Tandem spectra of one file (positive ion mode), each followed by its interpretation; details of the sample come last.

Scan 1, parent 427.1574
dominant, over 20%: [427.157 [C18H28NaO10+ (precursor)],265.105 [C12H18NaO5+ loss of C6H10O5]]
intermediate, 5 to 20%: [189.052 [C9H10NaO3+],185.042 [C6H10NaO5+],364.067]
minor, up to 5%: [377.931,274.259,270.139]
C18H28NaO10+; most likely C18H28O10 as [M+Na]+. No structure assigned. It comes off at 1.0 min.

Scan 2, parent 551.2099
dominant, over 20%: [551.210 [C25H36NaO12+ (precursor)],87.044 [C4H7O2+]]
intermediate, 5 to 20%: [250.082 [C11H15NaO5+•],189.052 [C9H10NaO3+],323.110 [C14H20NaO7+],251.090 [C11H16NaO5+],89.060 [C4H9O2+]]
minor, up to 5%: [113.060 [C6H9O2+],133.086 [C6H13O3+],249.112 [C14H17O4+]]
C25H36NaO12+; most likely C25H36O12 as [M+Na]+. No structure assigned. It comes off at 2.7 min.

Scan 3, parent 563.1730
dominant, over 20%: [563.173 [C25H32NaO13+ (precursor)]]
intermediate, 5 to 20%: [205.047 [C9H10NaO4+],251.088 [C11H16NaO5+],250.081 [C11H15NaO5+•],167.070 [C9H11O3+],335.075 [C14H16NaO8+],242.211,359.931,185.147,124.924]
C25H32NaO13+; most likely C25H32O13 as [M+Na]+. No structure assigned. It comes off at 2.5 min.

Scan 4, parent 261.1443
dominant, over 20%: [130.050 [C5H8NO3+ loss of C6H13NO2],84.045 [C4H6NO+ loss of C7H15NO4],229.068,132.102 [C6H14NO2+ loss of C5H7NO3],147.077 [C5H11N2O3+ loss of C6H10O2]]
intermediate, 5 to 20%: [129.066 [C5H9N2O2+ loss of C6H12O3],97.065 [C6H9O+ loss of C5H12N2O4],226.108 [C11H16NO4+ loss of H2O + NH3],114.091 [C6H12NO+ loss of C5H9NO4],86.097 [C5H12N+ loss of C6H9NO5]]
C11H21N2O5+; most likely C11H20N2O5 as [M+H]+. No structure assigned. Class: Carboxylic acids and derivatives. It comes off at 0.6 min.

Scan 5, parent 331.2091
dominant, over 20%: [331.209 [C15H32NaO6+ (precursor)]]
minor, up to 5%: [151.076 [C9H11O2+ loss of C6H21NaO4],87.044 [C4H7O2+],109.065 [C7H9O+],137.060 [C8H9O2+ loss of C7H23NaO4],99.044 [C5H7O2+],115.039 [C5H7O3+],149.096 [C10H13O+ loss of C5H19NaO5],121.065 [C8H9O+],285.225]
C15H32NaO6+; most likely C15H32O6 as [M+Na]+. No structure assigned. This ion alone may not settle the call. It comes off at 3.1 min.

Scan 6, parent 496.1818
dominant, over 20%: [124.039 [C6H6NO2+],167.071 [C9H11O3+],268.082 [C12H14NO6+],106.029 [C6H4NO+],250.073]
intermediate, 5 to 20%: [109.029 [C6H5O2+],81.034 [C5H5O+],127.039 [C6H7O3+],69.034 [C4H5O+],85.028 [C4H5O2+]]
C23H30NO11+; most likely C23H29NO11 as [M+H]+. No structure assigned. It comes off at 2.2 min.
Chance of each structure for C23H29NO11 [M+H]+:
  0.13 COc1cc(CC(O)CO)cc(OC)c1OC1OC(COC(=O)c2cccnc2)C(O)C(O)C1O (in silico)
  0.87 other

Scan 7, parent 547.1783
dominant, over 20%: [547.179 [C25H32NaO12+ (precursor)],89.060 [C4H9O2+],205.047 [C9H10NaO4+],133.086 [C6H13O3+]]
intermediate, 5 to 20%: [367.099,385.126 [C19H22NaO7+ loss of C6H10O5],185.042 [C6H10NaO5+]]
minor, up to 5%: [87.044 [C4H7O2+],340.092,177.113 [C8H17O4+]]
C25H32NaO12+; most likely C25H32O12 as [M+Na]+. No structure assigned. It comes off at 2.7 min.
Chance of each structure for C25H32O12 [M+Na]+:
  0.08 COc1cc(C2Oc3cc(CCCO)cc(OC4OC(CO)C(O)C(O)C4O)c3OC2CO)ccc1O
  0.07 COc1cc(C2Oc3cc(CCCO)cc(O)c3OC2CO)ccc1OC1OC(CO)C(O)C(O)C1O
  0.85 other

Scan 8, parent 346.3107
dominant, over 20%: [105.070 [C8H9+],346.311 [C23H40NO+ (precursor)],122.096 [C8H12N+]]
intermediate, 5 to 20%: [57.071 [C4H9+],71.086 [C5H11+],95.085 [C7H11+]]
minor, up to 5%: [85.102,131.832,109.973,52.931]
C23H40NO+; most likely C23H39NO as [M+H]+. No structure assigned. Class: Fatty Acyls. It comes off at 6.8 min.
Chance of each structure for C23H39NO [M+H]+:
  0.05 N-(2-phenylethyl)pentadecanamide, CCCCCCCCCCCCCCC(=O)NCCc1ccccc1
  0.95 other

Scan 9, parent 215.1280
dominant, over 20%: [215.128 [C11H19O4+ (precursor)],97.101 [C7H13+ loss of C4H6O4]]
intermediate, 5 to 20%: [125.096 [C8H13O+ loss of C3H6O3],83.086 [C6H11+ loss of C5H8O4],55.055 [C4H7+ loss of C7H12O4],107.086 [C8H11+ loss of C3H8O4]]
minor, up to 5%: [67.055 [C5H7+ loss of C6H12O4],79.054 [C6H7+ loss of C5H12O4],81.070 [C6H9+ loss of C5H10O4],69.070 [C5H9+ loss of C6H10O4]]
The ion is C11H19O4+. It comes off at 3.0 min.
Chance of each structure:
  0.16 Ethylene azelate, O=C1CCCCCCCC(=O)OCCO1 as [M+H]+
  0.08 9-(2-hydroxyethoxy)-9-oxononanoic acid, O=C(O)CCCCCCCC(=O)OCCO as [M+H-H2O]+ (in silico)
  0.76 other

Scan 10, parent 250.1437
dominant, over 20%: [250.144 [C14H20NO3+ (precursor)],218.118 [C13H16NO2+ loss of CH4O],200.107 [C13H14NO+ loss of CH6O2],182.097 [C13H12N+ loss of CH8O3]]
intermediate, 5 to 20%: [132.044 [C8H6NO+ loss of C6H14O2],164.071 [C9H10NO2+ loss of C5H10O],227.096,232.134 [C14H18NO2+ loss of H2O],150.055 [C8H8NO2+ loss of C6H12O],105.034 [C7H5O+ loss of C7H15NO2]]
The ion is C14H20NO3+. It comes off at 5.4 min.

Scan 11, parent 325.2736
dominant, over 20%: [325.274 [C20H37O3+ (precursor)]]
intermediate, 5 to 20%: [81.070 [C6H9+],95.086 [C7H11+],71.086 [C5H11+],57.070 [C4H9+],109.101 [C8H13+],67.055 [C5H7+],83.086 [C6H11+],69.070 [C5H9+],97.101 [C7H13+]]
The ion is C20H37O3+. It comes off at 6.1 min.

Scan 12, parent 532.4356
dominant, over 20%: [207.102 [C12H15O3+],249.112 [C14H17O4+]]
intermediate, 5 to 20%: [165.091 [C10H13O2+],199.822,153.092,302.045,357.698,119.900]
C33H58NO4+; most likely C33H54O4 as [M+NH4]+. No structure assigned. It comes off at 7.9 min.
Chance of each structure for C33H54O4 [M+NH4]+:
  0.11 C=C(CCCC(C)CCCC(C)CCCC(C)C)CCc1c(C)c(OC(C)=O)c(C)c(C)c1OC(C)=O (in silico)
  0.06 CCCCCCCCCCCCCCCCC(C)=CCc1c(C)c(OC(C)=O)c(C)c(C)c1OC(C)=O
  0.83 other

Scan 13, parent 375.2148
dominant, over 20%: [375.215 [C20H32NaO5+ (precursor)]]
intermediate, 5 to 20%: [99.044 [C5H7O2+],357.203 [C20H30NaO4+ loss of H2O],127.112 [C8H15O+],163.112 [C11H15O+],125.096 [C8H13O+],107.086 [C8H11+],95.086 [C7H11+],149.096 [C10H13O+],71.049 [C4H7O+]]
C20H32NaO5+; most likely C20H32O5 as [M+Na]+. No structure assigned. It comes off at 3.9 min.
Chance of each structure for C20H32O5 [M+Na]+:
  0.06 Sterebin B, CC(=O)C=CC1C(C)(O)C(O)C(OC(C)=O)C2C(C)(C)CCCC21C
  0.04 Thromboxane A2, CCCCCC(O)C=CC1OC2CC(O2)C1CC=CCCCC(=O)O
  0.90 other

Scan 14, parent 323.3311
dominant, over 20%: [95.086 [C7H11+],81.070 [C6H9+],323.331 [C22H43O+ (precursor)],109.101 [C8H13+],71.049 [C4H7O+],97.101 [C7H13+],83.086 [C6H11+],85.065,67.055 [C5H7+],69.070 [C5H9+]]
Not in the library, but it fragments like FOH 18:2 offset by +56.0626 = +C4H8. That gives C22H42O ([M+H]+). Likely change: C4H8 more (longer chain). The scaffold is a hypothesis. It comes off at 6.9 min.

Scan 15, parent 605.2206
dominant, over 20%: [605.221 [C28H38NaO13+ (precursor)],443.169 [C22H28NaO8+ loss of C6H10O5]]
intermediate, 5 to 20%: [427.138 [C21H24NaO8+ loss of C7H14O5],181.049 [C9H9O4+],185.043 [C6H10NaO5+],182.054,214.768,97.931]
minor, up to 5%: [525.401,125.012]
The ion is C28H38NaO13+. It comes off at 2.3 min.
Chance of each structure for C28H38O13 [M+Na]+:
  0.25 Tortoside B (Manglieside E), COc1cc(C2OCC(Cc3cc(OC)c(OC4OC(CO)C(O)C(O)C4O)c(OC)c3)C2CO)cc(OC)c1O
  0.18 5,5'-Dimethoxylariciresinol 4-O-glucoside, COc1cc(CC2COC(c3cc(OC)c(OC4OC(CO)C(O)C(O)C4O)c(OC)c3)C2CO)cc(OC)c1O
  0.09 COc1cc(C2c3cc(OC)c(OC)c(O)c3CC(CO)C2CO)cc(OC)c1OC1OC(CO)C(O)C(O)C1O
  0.03 COC(=O)C12C(C)=CCCC1C1(C)CC(C3=CC(OC)OC3=O)OC(=O)C1CC2OC1OC(CO)C(O)C(O)C1O
  0.45 other

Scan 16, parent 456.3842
dominant, over 20%: [428.353 [C28H46NO2+ loss of C2H4],456.385 [C30H50NO2+ (precursor)],220.170 [C14H22NO+],191.180 [C14H23+],248.201 [C16H26NO+],203.180 [C15H23+],438.377,206.154 [C13H20NO+],95.086 [C7H11+],410.342 [C28H44NO+ loss of C2H6O]]
The ion is C30H50NO2+. Class: Prenol lipids. It comes off at 6.6 min.
Chance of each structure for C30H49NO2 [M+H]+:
  0.06 CC1(C)CCC2(C(N)=O)CCC3(C)C(=CCC4C5(C)CCC(O)C(C)(C)C5CCC43C)C2C1
  0.05 C=C(C)C1CCC2(C(N)=O)CCC3(C)C(CCC4C5(C)CCC(O)C(C)(C)C5CCC43C)C12
  0.03 C=C(C)C1CCC2(C=NO)CCC3(C)C(CCC4C5(C)CCC(O)C(C)(C)C5CCC43C)C12
  0.86 other

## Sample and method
Species: Homo sapiens
MS platform: Q Exactive
This injection: material: skin swab; method: C18 reverse phase, positive ESI, Q Exactive; treatment: bacteriophage therapy with antibiotics; time: day 1; clinical group: Staphylococcus aureus device infection; extract: ethanol-water (1:1)
Dataset: Bacteriophage
MassIVE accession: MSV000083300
